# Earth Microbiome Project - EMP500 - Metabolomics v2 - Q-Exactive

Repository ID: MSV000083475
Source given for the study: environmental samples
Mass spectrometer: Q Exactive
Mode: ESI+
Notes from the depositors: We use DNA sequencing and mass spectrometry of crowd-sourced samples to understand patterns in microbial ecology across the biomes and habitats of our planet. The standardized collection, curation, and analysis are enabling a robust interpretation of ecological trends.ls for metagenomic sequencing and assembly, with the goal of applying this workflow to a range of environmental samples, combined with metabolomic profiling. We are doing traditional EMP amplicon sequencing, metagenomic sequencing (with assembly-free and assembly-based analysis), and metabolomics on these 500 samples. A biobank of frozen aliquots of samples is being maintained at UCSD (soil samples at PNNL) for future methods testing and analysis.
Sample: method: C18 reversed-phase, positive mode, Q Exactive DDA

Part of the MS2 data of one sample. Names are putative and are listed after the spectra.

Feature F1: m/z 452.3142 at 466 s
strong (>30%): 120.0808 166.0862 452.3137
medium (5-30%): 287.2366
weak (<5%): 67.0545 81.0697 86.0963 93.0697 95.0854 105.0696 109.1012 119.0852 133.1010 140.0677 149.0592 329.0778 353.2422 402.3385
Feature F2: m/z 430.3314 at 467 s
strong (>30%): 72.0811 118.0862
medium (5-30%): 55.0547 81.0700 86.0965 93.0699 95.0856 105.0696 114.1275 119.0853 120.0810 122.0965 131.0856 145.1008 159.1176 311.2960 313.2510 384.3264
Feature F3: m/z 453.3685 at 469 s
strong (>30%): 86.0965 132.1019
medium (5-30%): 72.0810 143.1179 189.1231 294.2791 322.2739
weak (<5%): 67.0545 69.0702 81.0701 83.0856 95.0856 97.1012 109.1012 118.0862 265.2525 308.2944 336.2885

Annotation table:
F1 (452.3142): Level 3: C29H41NO3 | [M+H]+ | FA 20:4 amide of phenylalanine or isomer. Belongs to N-acyl amide.
Annotated peaks: 67.0545 = C5H7+ | 81.0697 = C6H9+ | 93.0697 = C7H9+ | 95.0854 = C7H11+ | 105.0696 = C8H9+ | 109.1012 = C8H13+ | 119.0852 = C9H11+ | 120.0808 = C8H10N+ | 133.1010 = C10H13+ | 149.0592 = C9H9O2+ | 166.0862 = C9H12NO2+ | 287.2366 = C20H31O+ | 452.3137 = C29H42NO3+ precursor
F2 (430.3314): Level 3: related to FA 20:4 amide of norvaline, with +C2H2 (+26.0157 Da). Formula C27H43NO3, [M+H]+. The link is tentative.
Annotated peaks: 55.0547 = C4H7+ | 72.0811 = C4H10N+ | 81.0700 = C6H9+ | 93.0699 = C7H9+ | 95.0856 = C7H11+ | 105.0696 = C8H9+ | 118.0862 = C5H12NO2+ | 119.0853 = C9H11+ | 120.0810 = C8H10N+ | 131.0856 = C10H11+ | 145.1008 = C11H13+ | 159.1176 = C12H15+
F3 (453.3685): Ion C26H49N2O4+, likely [M+H]+ of C26H48N2O4; structure open. Class: Carboxylic acids and derivatives.
Annotated peaks: 72.0810 = C4H10N+ | 86.0965 = C5H12N+ | 118.0862 = C5H12NO2+ | 132.1019 = C6H14NO2+ | 143.1179 = C7H15N2O+ | 189.1231 = C8H17N2O3+ | 294.2791 = C19H36NO+ | 322.2739 = C20H36NO2+
